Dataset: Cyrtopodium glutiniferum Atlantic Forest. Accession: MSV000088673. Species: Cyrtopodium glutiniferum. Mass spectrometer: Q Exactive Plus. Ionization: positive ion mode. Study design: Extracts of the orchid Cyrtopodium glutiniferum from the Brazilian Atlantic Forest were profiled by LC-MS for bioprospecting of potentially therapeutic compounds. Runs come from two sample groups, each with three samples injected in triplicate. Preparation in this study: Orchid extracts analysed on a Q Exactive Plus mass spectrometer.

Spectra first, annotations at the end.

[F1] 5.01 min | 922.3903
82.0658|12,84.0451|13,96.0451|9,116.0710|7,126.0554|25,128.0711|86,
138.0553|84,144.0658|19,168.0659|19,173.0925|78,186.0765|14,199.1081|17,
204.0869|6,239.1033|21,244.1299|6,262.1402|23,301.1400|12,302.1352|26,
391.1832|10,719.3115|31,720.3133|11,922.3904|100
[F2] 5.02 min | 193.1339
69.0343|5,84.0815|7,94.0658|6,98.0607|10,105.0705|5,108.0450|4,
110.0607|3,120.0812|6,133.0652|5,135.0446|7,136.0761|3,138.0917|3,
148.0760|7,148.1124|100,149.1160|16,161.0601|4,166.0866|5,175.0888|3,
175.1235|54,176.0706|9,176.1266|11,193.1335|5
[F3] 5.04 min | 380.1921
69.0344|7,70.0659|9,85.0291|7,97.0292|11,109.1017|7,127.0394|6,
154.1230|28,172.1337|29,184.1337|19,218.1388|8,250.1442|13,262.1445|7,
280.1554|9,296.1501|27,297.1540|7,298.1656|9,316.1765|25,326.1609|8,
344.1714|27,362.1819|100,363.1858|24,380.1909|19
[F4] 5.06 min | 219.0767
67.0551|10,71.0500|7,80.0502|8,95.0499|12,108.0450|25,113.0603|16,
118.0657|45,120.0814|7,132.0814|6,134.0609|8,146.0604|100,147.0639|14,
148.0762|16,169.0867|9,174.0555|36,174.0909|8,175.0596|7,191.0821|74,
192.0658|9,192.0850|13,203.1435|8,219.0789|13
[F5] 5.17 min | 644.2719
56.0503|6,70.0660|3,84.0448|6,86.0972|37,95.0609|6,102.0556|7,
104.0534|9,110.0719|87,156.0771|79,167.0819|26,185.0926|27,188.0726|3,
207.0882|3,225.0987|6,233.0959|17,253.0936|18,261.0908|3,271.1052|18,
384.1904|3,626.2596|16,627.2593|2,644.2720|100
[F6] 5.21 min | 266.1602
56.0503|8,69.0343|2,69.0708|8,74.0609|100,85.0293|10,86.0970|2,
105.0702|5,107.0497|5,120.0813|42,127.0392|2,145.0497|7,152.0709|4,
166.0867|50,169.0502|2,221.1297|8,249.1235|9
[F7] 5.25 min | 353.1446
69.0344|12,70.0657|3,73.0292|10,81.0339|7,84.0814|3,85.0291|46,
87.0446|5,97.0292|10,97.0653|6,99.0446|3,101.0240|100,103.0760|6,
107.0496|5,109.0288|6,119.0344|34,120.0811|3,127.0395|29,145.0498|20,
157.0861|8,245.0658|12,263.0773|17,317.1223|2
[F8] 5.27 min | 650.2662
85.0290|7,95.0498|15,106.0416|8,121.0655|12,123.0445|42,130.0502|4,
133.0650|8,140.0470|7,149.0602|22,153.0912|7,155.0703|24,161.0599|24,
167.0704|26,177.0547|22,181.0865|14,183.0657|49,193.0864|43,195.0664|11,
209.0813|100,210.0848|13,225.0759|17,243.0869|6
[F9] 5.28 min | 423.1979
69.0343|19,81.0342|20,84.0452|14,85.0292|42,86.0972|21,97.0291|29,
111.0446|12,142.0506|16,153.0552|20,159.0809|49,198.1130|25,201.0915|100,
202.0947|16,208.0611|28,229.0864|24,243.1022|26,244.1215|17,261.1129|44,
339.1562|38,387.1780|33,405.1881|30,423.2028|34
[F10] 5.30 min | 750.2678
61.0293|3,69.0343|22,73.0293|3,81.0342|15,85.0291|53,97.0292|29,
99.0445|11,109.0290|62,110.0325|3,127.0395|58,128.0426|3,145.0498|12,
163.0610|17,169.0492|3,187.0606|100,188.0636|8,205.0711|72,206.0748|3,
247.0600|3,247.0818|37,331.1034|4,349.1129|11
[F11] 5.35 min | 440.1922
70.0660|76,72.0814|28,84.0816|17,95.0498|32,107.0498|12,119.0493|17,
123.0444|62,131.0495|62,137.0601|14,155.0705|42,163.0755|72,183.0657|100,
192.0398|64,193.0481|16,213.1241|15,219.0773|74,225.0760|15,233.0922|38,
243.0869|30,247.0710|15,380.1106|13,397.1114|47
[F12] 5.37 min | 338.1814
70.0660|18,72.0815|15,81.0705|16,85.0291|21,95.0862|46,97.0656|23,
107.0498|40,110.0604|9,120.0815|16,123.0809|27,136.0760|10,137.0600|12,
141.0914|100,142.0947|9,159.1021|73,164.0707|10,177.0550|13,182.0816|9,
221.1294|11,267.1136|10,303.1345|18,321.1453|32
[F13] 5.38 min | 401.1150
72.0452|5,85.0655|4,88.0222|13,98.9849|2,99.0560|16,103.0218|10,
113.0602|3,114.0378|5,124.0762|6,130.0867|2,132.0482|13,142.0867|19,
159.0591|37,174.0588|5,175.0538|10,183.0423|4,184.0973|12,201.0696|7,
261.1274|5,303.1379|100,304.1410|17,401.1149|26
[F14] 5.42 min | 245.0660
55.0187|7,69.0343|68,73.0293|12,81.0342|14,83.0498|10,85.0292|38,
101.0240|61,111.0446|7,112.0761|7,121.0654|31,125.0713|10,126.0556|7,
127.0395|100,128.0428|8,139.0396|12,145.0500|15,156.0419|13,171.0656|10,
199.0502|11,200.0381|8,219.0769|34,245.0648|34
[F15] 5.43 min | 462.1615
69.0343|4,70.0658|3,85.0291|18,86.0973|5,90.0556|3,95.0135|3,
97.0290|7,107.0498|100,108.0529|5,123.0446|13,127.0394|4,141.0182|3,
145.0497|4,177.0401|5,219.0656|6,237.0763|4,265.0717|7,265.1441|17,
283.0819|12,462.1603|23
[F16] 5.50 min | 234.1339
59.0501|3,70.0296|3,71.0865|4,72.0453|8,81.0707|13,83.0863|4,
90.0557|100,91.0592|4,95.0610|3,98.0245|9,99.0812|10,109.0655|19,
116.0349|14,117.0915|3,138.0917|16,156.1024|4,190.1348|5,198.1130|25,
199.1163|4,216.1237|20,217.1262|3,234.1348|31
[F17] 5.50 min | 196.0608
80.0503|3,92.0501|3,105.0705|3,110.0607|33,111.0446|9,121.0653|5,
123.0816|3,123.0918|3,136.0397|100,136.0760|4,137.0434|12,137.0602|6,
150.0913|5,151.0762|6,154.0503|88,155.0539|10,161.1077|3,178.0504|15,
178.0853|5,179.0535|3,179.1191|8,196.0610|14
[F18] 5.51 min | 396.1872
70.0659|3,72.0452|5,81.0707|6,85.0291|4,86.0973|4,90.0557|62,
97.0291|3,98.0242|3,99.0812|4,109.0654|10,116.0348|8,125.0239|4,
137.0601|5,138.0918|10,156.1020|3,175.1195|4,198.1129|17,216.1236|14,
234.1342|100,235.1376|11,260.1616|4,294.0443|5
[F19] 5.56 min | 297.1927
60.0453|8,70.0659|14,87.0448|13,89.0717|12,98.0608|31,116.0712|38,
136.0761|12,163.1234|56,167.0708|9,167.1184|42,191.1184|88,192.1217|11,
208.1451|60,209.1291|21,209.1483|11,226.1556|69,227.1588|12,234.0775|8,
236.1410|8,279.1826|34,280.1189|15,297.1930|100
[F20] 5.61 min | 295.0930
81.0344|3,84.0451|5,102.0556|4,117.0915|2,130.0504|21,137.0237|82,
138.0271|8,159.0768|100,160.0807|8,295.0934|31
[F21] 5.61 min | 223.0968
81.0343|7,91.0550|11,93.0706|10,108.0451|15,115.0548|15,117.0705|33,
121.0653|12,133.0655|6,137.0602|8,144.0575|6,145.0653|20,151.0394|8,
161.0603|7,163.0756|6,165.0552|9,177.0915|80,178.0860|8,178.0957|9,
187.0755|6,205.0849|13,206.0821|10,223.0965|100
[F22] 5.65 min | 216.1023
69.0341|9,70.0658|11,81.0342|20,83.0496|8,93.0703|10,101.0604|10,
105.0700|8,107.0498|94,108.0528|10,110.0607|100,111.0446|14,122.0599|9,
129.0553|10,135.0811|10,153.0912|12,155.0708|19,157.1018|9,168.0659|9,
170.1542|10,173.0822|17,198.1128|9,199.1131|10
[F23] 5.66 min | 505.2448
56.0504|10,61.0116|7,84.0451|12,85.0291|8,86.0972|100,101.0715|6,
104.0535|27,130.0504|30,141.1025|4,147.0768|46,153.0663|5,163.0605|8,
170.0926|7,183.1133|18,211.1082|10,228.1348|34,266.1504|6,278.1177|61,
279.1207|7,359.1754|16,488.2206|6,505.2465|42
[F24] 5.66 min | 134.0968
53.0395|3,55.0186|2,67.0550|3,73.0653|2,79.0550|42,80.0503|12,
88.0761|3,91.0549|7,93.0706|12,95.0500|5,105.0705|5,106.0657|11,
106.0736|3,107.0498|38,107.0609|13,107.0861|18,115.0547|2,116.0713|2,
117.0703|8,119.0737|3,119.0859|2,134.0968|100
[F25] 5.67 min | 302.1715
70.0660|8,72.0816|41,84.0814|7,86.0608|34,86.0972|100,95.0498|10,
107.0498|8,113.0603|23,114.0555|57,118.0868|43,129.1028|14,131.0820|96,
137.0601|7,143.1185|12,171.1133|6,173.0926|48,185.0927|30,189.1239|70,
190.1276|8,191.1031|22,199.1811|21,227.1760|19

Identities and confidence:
F1 (922.3903): Level 3: C37H59N7O20 | [M+H]+ | (NAG)(anNAM)-AemA or isomer | CC(=O)NC1C(OC2C3COC(O3)C(NC(C)=O)C2OC(C)C(=O)NC(C)C(=O)NC(CCC(=O)NC(CCCC(N)C(=O)O)C(=O)NC(C)C(=O)O)C(=O)O)OC(CO)C(O)C1O. (Organic acids and derivatives > Carboxylic acids and derivatives)
F2 (193.1339): Ion formula C11H17N2O+; adduct and structure open.
F3 (380.1921): Ion C16H30NO9+, likely [M+H]+ of C16H29NO9; structure open. Class: Carboxylic acids and derivatives.
F4 (219.0767): Ion C11H11N2O3+, likely [M+H]+ of C11H10N2O3; structure open.
F5 (644.2719): Ion C26H42N7O10S+, likely [M+H]+ of C26H41N7O10S; structure open. Class: Carboxylic acids and derivatives.
F6 (266.1602): Ion formula C11H24NO6+; adduct and structure open. (p = 0.95)
F7 (353.1446): Ion C14H25O10+, likely [M+H]+ of C14H24O10; structure open. Class: Saccharolipids. (p = 0.98)
F8 (650.2662): Main product ions: 209.0813 C11H13O4+, 183.0657 C9H11O4+. Ion C28H44NO16+, likely [M+NH4]+ of C28H40O16; structure open. (p = 1.00)
F9 (423.1979): C17H31N2O10+ fits the precursor and fragments; [M+H]+ of C17H30N2O10. Structure not assigned.
F10 (750.2678): Assigned ions: 205.0711 C8H13O6+, 187.0606 C8H11O5+, 109.0290 C6H5O2+. Ion C28H48NO22+, likely [M+NH4]+ of C28H44O22; structure open. (p = 0.97)
F11 (440.1922): Ion formula C21H30NO9+; adduct and structure open.
F12 (338.1814): Ion C14H28NO8+, likely [M+NH4]+ of C14H24O8; structure open.
F13 (401.1150): Ion C13H26N2O8PS+, likely [M+H]+ of C13H25N2O8PS; structure open. Class: Carboxylic acids and derivatives.
Ranked candidates for C13H25N2O8PS [M+H]+: S-acetylphosphopantotheine, CC(=O)SCCNC(=O)CCNC(=O)C(O)C(C)(C)COP(=O)(O)O 60% | not listed 40%
F14 (245.0660): Assigned ions: 127.0395 C6H7O3+, 69.0343 C4H5O+. Ion formula C10H13O7+; adduct and structure open. (p = 0.99).
Ranked candidates for C10H16O9 [M+H-2H2O]+: O=C(O)CCC(=O)OCC1OC(O)C(O)C(O)C1O 16% | not listed 84%
F15 (462.1615): Tentative composition C19H28NO12+. (p = 0.53)
F16 (234.1339): Fragment formulas: 198.1130 C10H16NO3+, 90.0557 C3H8NO2+. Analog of pantothenic acid (CC(C)(CO)C(O)C(=O)NCCC(=O)O); mass difference +14.0157, +CH2. So [M+H]+ of C10H19NO5. Likely change: one more CH2 (methylated form or homolog). The scaffold is a hypothesis. Co-elutes with F18, which gives this ion as a fragment: possibly formed in the source.
F17 (196.0608): Ion C9H10NO4+, likely [M+H]+ of C9H9NO4; structure open. Class: Benzene and substituted derivatives.
Ranked candidates for C9H9NO4 [M+H]+: 3-Acetamido-4-hydroxybenzoic acid, CC(=O)Nc1cc(C(=O)O)ccc1O 16% | 4-acetamido-3-hydroxybenzoic acid, CC(=O)Nc1ccc(C(=O)O)cc1O 4% | not listed 80%
F18 (396.1872): Ion C16H30NO10+, likely [M+H]+ of C16H29NO10; structure open. Class: Fatty Acyls. (p = 0.97)
F19 (297.1927): Ion C14H25N4O3+, likely [M+H]+ of C14H24N4O3; structure open.
F20 (295.0930): Main product ions: 159.0768 C6H11N2O3+, 137.0237 C7H5O3+, 130.0504 C5H8NO3+, 84.0451 C4H6NO+. Tentative composition C13H15N2O6+. (p = 0.86)
F21 (223.0968): Ion C12H15O4+, likely [M+H]+ of C12H14O4; structure open. (p = 0.94)
F22 (216.1023): Ion C13H14NO2+, likely [M+H]+ of C13H13NO2; structure open.
F23 (505.2448): Ion C20H37N6O7S+, likely [M+H]+ of C20H36N6O7S; structure open. Class: Polypeptides.
Ranked candidates for C20H36N6O7S [M+H]+: CSCCC(NC(=O)C(CC(N)=O)NC(=O)C(N)CC(C)C)C(=O)NC(CCC(N)=O)C(=O)O (in silico) 16% | not listed 84%
F24 (134.0968): Ion formula C9H12N+; adduct and structure open. Possibly formed in the source.
F25 (302.1715): Ion C13H24N3O5+, likely [M+H]+ of C13H23N3O5; structure open. (p = 0.97)
